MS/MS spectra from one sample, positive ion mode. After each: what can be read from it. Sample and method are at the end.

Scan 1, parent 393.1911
93.070 50 C7H9+
95.086 49 C7H11+
107.086 62 C8H11+
119.086 50 C9H11+
133.101 56 C10H13+
135.081 57 C9H11O+
145.101 54 C11H13+
157.102 64 C12H13+
159.080 51 C11H11O+
171.116 50 C13H15+
173.096 54 C12H13O+
187.112 48 C13H15O+
199.112 50 C14H15O+
213.127 54 C15H17O+
227.107 48 C15H15O2+
227.143 48 C16H19O+
241.123 57 C16H17O2+
255.138 67 C17H19O2+
283.133 64 C18H19O3+
297.148 53 C19H21O3+ (loss of C2H8O4)
301.144 69 C18H21O4+ (loss of C3H8O3)
315.159 100 C19H23O4+ (loss of C2H6O3)
333.170 48 C19H25O5+ (loss of C2H4O2)
343.155 62 C20H23O5+ (loss of CH6O2)
361.165 76 C20H25O6+ (loss of CH4O)
375.179 65
376.181 53
393.192 90 precursor
Assignment: The ion is C21H29O7+. Estimated probability 1.00. tR 8.2 min.

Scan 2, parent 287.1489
93.070 14 C7H9+
105.070 6 C8H9+
107.086 23 C8H11+
117.070 5 C9H9+
119.085 7 C9H11+
121.065 18 C8H9O+
133.101 7 C10H13+
135.081 97 C9H11O+
145.101 7 C11H13+
149.060 10 C9H9O2+
149.096 8 C10H13O+
151.112 11 C10H15O+
157.101 6 C12H13+
163.076 96
177.091 8 C11H13O2+
181.086 5 C10H13O3+
191.070 68 C11H11O3+ (loss of C3H12O3)
195.102 32 C11H15O3+ (loss of C3H8O3)
199.112 6
209.081 7 C11H13O4+ (loss of C3H10O2)
223.097 100 C12H15O4+ (loss of C2H8O2)
227.107 9
227.146 7
238.144 6
241.106 26
241.159 7
255.123 21 C13H19O5+ (loss of CH4O)
269.154 16
Assignment: Likely formula C14H22O6 ([M+H]+, ion C14H23O6+). Estimated probability 0.97. tR 8.4 min.

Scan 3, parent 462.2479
81.070 15 C6H9+
93.070 16 C7H9+
95.049 9 C6H7O+
95.086 12 C7H11+
105.070 17 C8H9+
107.086 18 C8H11+
109.065 9 C7H9O+
119.086 12 C9H11+
121.101 11 C9H13+
123.080 10 C8H11O+
131.086 9 C10H11+
133.101 9 C10H13+
135.080 9 C9H11O+
145.101 16 C11H13+
147.117 24 C11H15+
149.133 8 C11H17+
159.117 11 C12H15+
161.097 11 C11H13O+
171.117 10 C13H15+
173.132 21 C13H17+
187.148 10 C14H19+
206.082 10 C11H12NO3+
282.149 13 C18H20NO2+
300.160 25 C18H22NO3+
318.170 29 C18H24NO4+
426.228 22 C25H32NO5+ (loss of 2 H2O)
427.209 9
444.239 100 C25H34NO6+ (loss of H2O)
Assignment: Likely formula C25H35NO7 ([M+H]+, ion C25H36NO7+). Estimated probability 0.70. tR 8.7 min.

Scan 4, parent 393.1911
93.070 26 C7H9+
95.049 25 C6H7O+
95.086 25 C7H11+
107.086 100 C8H11+
109.065 25 C7H9O+
109.101 32 C8H13+
119.086 31 C9H11+
133.101 28 C10H13+
135.081 26 C9H11O+
145.101 26 C11H13+
147.081 23 C10H11O+
151.112 77 C10H15O+
159.117 23 C12H15+
161.096 25 C11H13O+
171.117 30 C13H15+
213.128 26 C15H17O+
227.107 23 C15H15O2+
241.123 30 C16H17O2+
255.138 28 C17H19O2+
269.154 23 C18H21O2+
273.149 23 C17H21O3+
283.133 26 C18H19O3+
301.144 36 C18H21O4+ (loss of C3H8O3)
315.159 27 C19H23O4+ (loss of C2H6O3)
333.170 24 C19H25O5+ (loss of C2H4O2)
343.155 24 C20H23O5+ (loss of CH6O2)
361.164 32 C20H25O6+ (loss of CH4O)
393.191 42 precursor
Assignment: The ion is C21H29O7+. Estimated probability 0.97. tR 9.0 min.

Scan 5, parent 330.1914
105.070 5 C8H9+
107.086 5 C8H11+
119.086 9 C9H11+
133.101 8 C10H13+
143.086 5 C11H11+
147.081 14 C10H11O+
161.096 16 C11H13O+
165.091 5 C10H13O2+
171.081 8 C12H11O+
175.076 15 C11H11O2+
179.107 19 C11H15O2+
189.091 41
193.122 11 C12H17O2+
203.107 13 C13H15O2+
207.102 21
217.086 31 C13H13O3+
221.117 44 C13H17O3+
231.102 12 C14H15O3+ (loss of C2H13NO3)
235.096 7 C13H15O4+ (loss of C3H13NO2)
235.132 5 C14H19O3+ (loss of C2H9NO3)
239.127 25 C13H19O4+ (loss of C3H9NO2)
249.113 100 C14H17O4+ (loss of C2H11NO2)
253.143 15 C14H21O4+ (loss of C2H7NO2)
263.128 18 C15H19O4+ (loss of CH9NO2)
263.164 6
267.120 7
281.139 49 C15H21O5+ (loss of CH7NO)
281.174 7
Assignment: Likely formula C16H24O6 ([M+NH4]+, ion C16H28NO6+). Estimated probability 0.99. tR 9.1 min.

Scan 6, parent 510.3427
86.097 4
104.107 100 C5H14NO+
132.102 19 C6H14NO2+
510.343 63 precursor
Assignment: The ion is C28H48NO7+. Likely class: Fatty Acyls. Estimated probability 0.91. tR 9.3 min.

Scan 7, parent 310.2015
107.086 8 C8H11+
109.101 6 C8H13+
121.101 5 C9H13+
133.101 6 C10H13+
149.096 6 C10H13O+
151.112 11 C10H15O+
159.081 6 C11H11O+
159.117 7 C12H15+
163.112 6 C11H15O+
173.096 8
173.133 8 C13H17+
187.089 6
187.148 5 C14H19+
191.107 14 C12H15O2+
201.091 7
215.143 8 C15H19O+ (loss of C2H9NO3)
219.102 6
233.117 17 C14H17O3+ (loss of C3H11NO)
233.154 29 C15H21O2+ (loss of C2H7NO2)
243.138 9 C16H19O2+ (loss of CH9NO2)
247.169 11 C16H23O2+ (loss of CH5NO2)
250.143 6 C14H20NO3+ (loss of C3H8O)
261.113 6
261.149 26 C16H21O3+ (loss of CH7NO)
265.180 100 C16H25O3+ (loss of CH3NO)
275.164 12 C17H23O3+ (loss of H2O + NH3)
275.200 6
293.175 31 C17H25O4+ (loss of NH3)
Assignment: The ion is C17H28NO4+. Estimated probability 0.99. tR 9.4 min.

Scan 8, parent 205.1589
85.028 2
93.070 2 C7H9+
95.086 3 C7H11+
97.065 3 C6H9O+
105.070 2 C8H9+
107.086 5 C8H11+ (loss of C6H10O)
109.101 2 C8H13+ (loss of C6H8O)
111.081 2 C7H11O+ (loss of C7H10)
119.086 2 C9H11+ (loss of C5H10O)
121.065 2 C8H9O+ (loss of C6H12)
121.101 5 C9H13+ (loss of C5H8O)
131.086 4 C10H11+ (loss of C4H10O)
133.101 1 C10H13+ (loss of C4H8O)
135.081 6 C9H11O+ (loss of C5H10)
135.117 3 C10H15+ (loss of C4H6O)
145.101 10 C11H13+ (loss of C3H8O)
147.081 2 C10H11O+ (loss of C4H10)
147.117 5 C11H15+ (loss of C3H6O)
149.060 2
149.096 3 C10H13O+ (loss of C4H8)
159.117 4 C12H15+ (loss of C2H6O)
161.133 2 C12H17+ (loss of C2H4O)
163.075 2
163.112 6 C11H15O+ (loss of C3H6)
177.128 2 C12H17O+ (loss of C2H4)
187.112 2
187.148 3 C14H19+ (loss of H2O)
205.159 100 precursor
Assignment: The ion is C14H21O+. Estimated probability 1.00. tR 9.7 min.

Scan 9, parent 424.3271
81.070 20 C6H9+
83.086 15 C6H11+
89.060 70 C4H9O2+
93.070 22 C7H9+
95.086 21 C7H11+
97.065 18 C6H9O+
107.086 31 C8H11+
109.101 16 C8H13+
119.086 13 C9H11+
121.101 15 C9H13+
131.107 12 C7H15O2+
133.086 32 C6H13O3+
133.101 15 C10H13+
135.081 12 C9H11O+
135.117 73 C10H15+
145.101 13 C11H13+
153.127 100 C10H17O+
161.096 12 C11H13O+
185.154 40 C11H21O2+
195.123 87 C8H19O5+
255.139 12
297.149 13
315.159 18
329.175 14
343.154 12
347.185 12
357.169 13
375.180 25
Assignment: Likely formula C21H42O7 ([M+NH4]+, ion C21H46NO7+). Estimated probability 0.98. tR 9.7 min.

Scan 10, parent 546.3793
79.055 10 C6H7+
81.070 17 C6H9+
83.049 11 C5H7O+
91.054 14 C7H7+
93.070 16 C7H9+
95.049 14 C6H7O+
95.086 16 C7H11+
99.044 11 C5H7O2+
104.107 24 C5H14NO+
105.070 16 C8H9+
107.086 21 C8H11+
109.065 12 C7H9O+
109.101 15 C8H13+
119.086 19 C9H11+
121.065 11 C8H9O+
121.101 16 C9H13+
123.081 12 C8H11O+
131.086 13 C10H11+
133.102 16 C10H13+
135.081 19 C9H11O+
145.101 13 C11H13+
149.096 11 C10H13O+
151.076 12 C9H11O2+
159.117 12 C12H15+
165.092 10 C10H13O2+
173.096 10 C12H13O+
236.150 14 C10H22NO5+
546.377 100 precursor
Assignment: The ion is C32H52NO6+. Estimated probability 0.95. tR 9.7 min.

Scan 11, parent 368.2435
107.086 30 C8H11+
109.101 27 C8H13+
119.086 30 C9H11+
121.101 28 C9H13+
123.080 22 C8H11O+
133.101 29 C10H13+
135.081 40 C9H11O+
161.096 30 C11H13O+
165.091 26 C10H13O2+
167.071 38 C9H11O3+
171.117 27 C13H15+
191.107 44 C12H15O2+
203.143 24 C14H19O+
213.128 30
231.102 23
241.123 22
245.154 70
255.175 32 C18H23O+
259.133 47
273.185 41 C18H25O2+ (loss of C2H9NO3)
277.180 59 C17H25O3+ (loss of C3H9NO2)
283.169 23 C19H23O2+ (loss of CH11NO3)
291.159 25 C17H23O4+ (loss of C3H11NO)
301.180 81 C19H25O3+ (loss of CH9NO2)
319.154 36
319.191 80 C19H27O4+ (loss of CH7NO)
333.206 57 C20H29O4+ (loss of H2O + NH3)
351.217 100 C20H31O5+ (loss of NH3)
Assignment: Likely formula C20H30O5 ([M+NH4]+, ion C20H34NO5+). Estimated probability 0.98. tR 9.8 min.

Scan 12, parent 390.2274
81.070 24 C6H9+
93.070 22 C7H9+
95.086 25 C7H11+
105.070 19 C8H9+
107.086 28 C8H11+
109.101 22 C8H13+
119.086 16 C9H11+
121.101 19 C9H13+
125.096 24 C8H13O+
133.101 18 C10H13+
135.081 21 C9H11O+
203.128 21 C10H19O4+
207.118 22 C16H15+
223.112 21
243.175 18 C17H23O+
249.128 17
265.123 33
277.123 32 C19H17O2+
279.138 15 C19H19O2+
281.154 39 C19H21O2+
299.165 16 C19H23O3+ (loss of C3H9NO2)
309.149 75 C20H21O3+ (loss of C2H11NO2)
311.165 46 C20H23O3+ (loss of C2H9NO2)
313.180 20 C20H25O3+ (loss of C2H7NO2)
341.176 100 C21H25O4+ (loss of CH7NO)
341.212 17
355.227 15
373.203 15 C22H29O5+ (loss of NH3)
Assignment: Tentative composition C22H32NO5+. Estimated probability 0.72. tR 10.2 min.

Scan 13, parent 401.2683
81.070 6 C6H9+
85.065 4 C5H9O+
93.070 8 C7H9+
95.085 9 C7H11+
107.085 10 C8H11+
109.101 8 C8H13+
121.101 14 C9H13+
123.080 9 C8H11O+
135.081 7 C9H11O+
143.086 7 C11H11+
171.118 6 C13H15+
173.132 7 C13H17+
175.843 6
197.037 5
227.143 5 C16H19O+
229.123 16 C15H17O2+
231.138 52 C15H19O2+
285.185 20 C19H25O2+
323.237 5 C23H31O+ (loss of C2H6O3)
341.247 16 C23H33O2+ (loss of C2H4O2)
355.788 6
401.270 100 precursor
Assignment: The ion is C25H37O4+. Estimated probability 0.94. tR 10.8 min.
Candidates for C25H36O4 [M+H]+, with the chance of each: COC(=O)C1(C)CCCC2(C)C1CCC13C=C(C(C)C)C(CC21)C1COC(=O)C13: 0.30; CC(=O)OC1CCC2(C)C(CCC3C4=CCC(C5COC(=O)C5)C4(C)CCC32)C1: 0.16; CC(=O)OC1CCC2(C)C(CCC3C4(C)CC=C(C(C)=O)C4(C)CC(=O)C32C)C1: 0.06; none of these: 0.48

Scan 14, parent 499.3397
89.060 100 C4H9O2+
101.096 4 C6H13O+
102.865 4
105.069 3
107.086 3
109.064 4
117.068 3
121.101 4 C9H13+
131.107 11 C7H15O2+
135.080 3
145.122 69 C8H17O2+
187.037 7 C4H12O6P+
243.099 14 C8H20O6P+
369.247 4
387.218 8
Assignment: Likely formula C24H51O8P ([M+H]+, ion C24H52O8P+). Likely class: Organic phosphoric acids and derivatives. Estimated probability 0.92. tR 10.9 min.

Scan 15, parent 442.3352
81.070 53 C6H9+
83.086 28 C6H11+
93.070 12 C7H9+
95.086 76 C7H11+
97.065 9 C6H9O+
97.101 30 C7H13+
105.070 10 C8H9+
107.086 11 C8H11+
109.101 42 C8H13+
111.117 12 C8H15+
114.092 10 C6H12NO+
119.085 10 C9H11+
121.101 24 C9H13+
123.117 27 C9H15+
128.108 12 C7H14NO+
133.101 19 C10H13+
135.117 18 C10H15+
137.132 11 C10H17+
147.117 15 C11H15+
149.133 13 C11H17+
161.132 11 C12H17+
175.149 8 C13H19+
219.210 9 C16H27+
301.289 42 C22H37+
319.300 100 C22H39O+
336.326 69 C22H42NO+
361.273 17
393.283 15 C24H41O2S+ (loss of CH7NO)
Assignment: Formula only (level 4): C25H47NO3S, [M+H]+. tR 11.2 min.

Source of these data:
Source given for the study: Ocean Environmental Samples
Acquired on: Q Exactive
Method: Q Exactive
Title: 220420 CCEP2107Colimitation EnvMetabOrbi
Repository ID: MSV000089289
